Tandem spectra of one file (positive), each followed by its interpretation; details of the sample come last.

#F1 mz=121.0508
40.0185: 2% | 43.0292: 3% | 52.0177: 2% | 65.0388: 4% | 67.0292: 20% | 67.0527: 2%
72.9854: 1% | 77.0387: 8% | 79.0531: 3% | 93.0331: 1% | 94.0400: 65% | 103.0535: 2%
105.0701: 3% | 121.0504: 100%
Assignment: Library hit: Purine; C5H4N4; [M+H]+; c1ncc2nc[nH]c2n1. No standard was run, so an isomer is possible.
Fragment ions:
m/z 40.0185 C2H2N+ loss of C3H3N3
m/z 52.0177 C3H2N+ loss of C2H3N3
m/z 67.0292 C3H3N2+ loss of C2H2N2
m/z 94.0400 C4H4N3+ loss of HCN
m/z 121.0504 precursor

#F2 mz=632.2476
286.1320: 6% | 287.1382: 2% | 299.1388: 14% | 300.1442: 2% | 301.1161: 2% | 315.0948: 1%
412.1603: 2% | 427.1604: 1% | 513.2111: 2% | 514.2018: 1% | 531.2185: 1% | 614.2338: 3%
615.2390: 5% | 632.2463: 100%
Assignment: No confident match or formula.

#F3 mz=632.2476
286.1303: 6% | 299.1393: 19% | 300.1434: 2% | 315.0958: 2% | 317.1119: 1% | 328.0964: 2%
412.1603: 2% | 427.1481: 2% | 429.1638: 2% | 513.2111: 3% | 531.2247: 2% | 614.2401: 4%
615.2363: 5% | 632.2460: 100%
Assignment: C32H38F3N3O5P+ fits the precursor and fragments; [M+H]+ of C32H37F3N3O5P. Structure not assigned.
Fragment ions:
m/z 286.1303 C12H21N3O3P+
m/z 614.2401 C32H36F3N3O4P+ loss of H2O
m/z 632.2460 precursor

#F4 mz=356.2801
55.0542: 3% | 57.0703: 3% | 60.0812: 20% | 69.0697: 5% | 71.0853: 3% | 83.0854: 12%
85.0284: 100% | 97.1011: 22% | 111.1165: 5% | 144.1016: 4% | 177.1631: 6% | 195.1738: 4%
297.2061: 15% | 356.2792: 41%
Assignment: Fragments are those of a acylcarnitine. Mass fits CAR 13:1, C20H37NO4, as [M+H]+.
Fragment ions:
m/z 60.0812 C3H10N+
m/z 69.0697 C5H9+
m/z 83.0854 C6H11+
m/z 85.0284 C4H5O2+
m/z 97.1011 C7H13+
m/z 111.1165 C8H15+
m/z 144.1016 C7H14NO2+
m/z 177.1631 C13H21+
m/z 195.1738 C13H23O+
m/z 297.2061 C17H29O4+ loss of C3H9N
m/z 356.2792 precursor

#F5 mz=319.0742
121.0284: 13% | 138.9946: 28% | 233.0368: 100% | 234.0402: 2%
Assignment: Best structure, with high confidence: Fenofibric acid, CC(C)(Oc1ccc(C(=O)c2ccc(Cl)cc2)cc1)C(=O)O (C17H15ClO4, [M+H]+). Confidence 0.97.
Possible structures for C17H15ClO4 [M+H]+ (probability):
Fenofibric acid, CC(C)(Oc1ccc(C(=O)c2ccc(Cl)cc2)cc1)C(=O)O 0.97
none of these 0.03
Fragment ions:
m/z 121.0284 C7H5O2+
m/z 138.9946 C7H4ClO+ (*C(=O)c1ccc(Cl)cc1)
m/z 233.0368 C13H10ClO2+ (*Oc1ccc(C(=O)c2ccc(Cl)cc2)cc1)

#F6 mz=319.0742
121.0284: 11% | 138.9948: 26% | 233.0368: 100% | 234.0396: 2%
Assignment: Best structure, with high confidence: Fenofibric acid, CC(C)(Oc1ccc(C(=O)c2ccc(Cl)cc2)cc1)C(=O)O (C17H15ClO4, [M+H]+). Confidence 0.97.
Possible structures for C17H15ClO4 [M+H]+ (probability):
Fenofibric acid, CC(C)(Oc1ccc(C(=O)c2ccc(Cl)cc2)cc1)C(=O)O 0.97
none of these 0.03
Fragment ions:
m/z 121.0284 C7H5O2+
m/z 138.9948 C7H4ClO+ (*C(=O)c1ccc(Cl)cc1)
m/z 233.0368 C13H10ClO2+ (*Oc1ccc(C(=O)c2ccc(Cl)cc2)cc1)

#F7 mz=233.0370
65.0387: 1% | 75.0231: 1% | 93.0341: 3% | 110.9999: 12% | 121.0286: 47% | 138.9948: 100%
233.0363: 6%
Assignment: C13H10ClO2+; most likely C13H9ClO2 as [M+H]+. No structure assigned. Confidence 0.99.
Possible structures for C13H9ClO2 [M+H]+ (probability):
4-Chloro-4'-hydroxybenzophenone, O=C(c1ccc(O)cc1)c1ccc(Cl)cc1 0.07
(4-chlorophenyl)-(2-hydroxyphenyl)methanone, O=C(c1ccc(Cl)cc1)c1ccccc1O 0.04
none of these 0.89
Fragment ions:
m/z 110.9999 C6H4Cl+
m/z 121.0286 C7H5O2+
m/z 138.9948 C7H4ClO+ loss of C6H6O
m/z 233.0363 precursor

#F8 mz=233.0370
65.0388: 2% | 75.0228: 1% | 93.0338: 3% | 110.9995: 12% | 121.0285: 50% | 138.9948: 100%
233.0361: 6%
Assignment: C13H10ClO2+; most likely C13H9ClO2 as [M+H]+. No structure assigned. Confidence 0.99.
Possible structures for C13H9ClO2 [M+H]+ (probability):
4-Chloro-4'-hydroxybenzophenone, O=C(c1ccc(O)cc1)c1ccc(Cl)cc1 0.07
(4-chlorophenyl)-(2-hydroxyphenyl)methanone, O=C(c1ccc(Cl)cc1)c1ccccc1O 0.04
none of these 0.89
Fragment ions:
m/z 110.9995 C6H4Cl+
m/z 121.0285 C7H5O2+
m/z 138.9948 C7H4ClO+ loss of C6H6O
m/z 233.0361 precursor

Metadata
Source: Homo sapiens
MS platform: 6545 Q-TOF LC/MS
Dose: 30 uL injection
Study: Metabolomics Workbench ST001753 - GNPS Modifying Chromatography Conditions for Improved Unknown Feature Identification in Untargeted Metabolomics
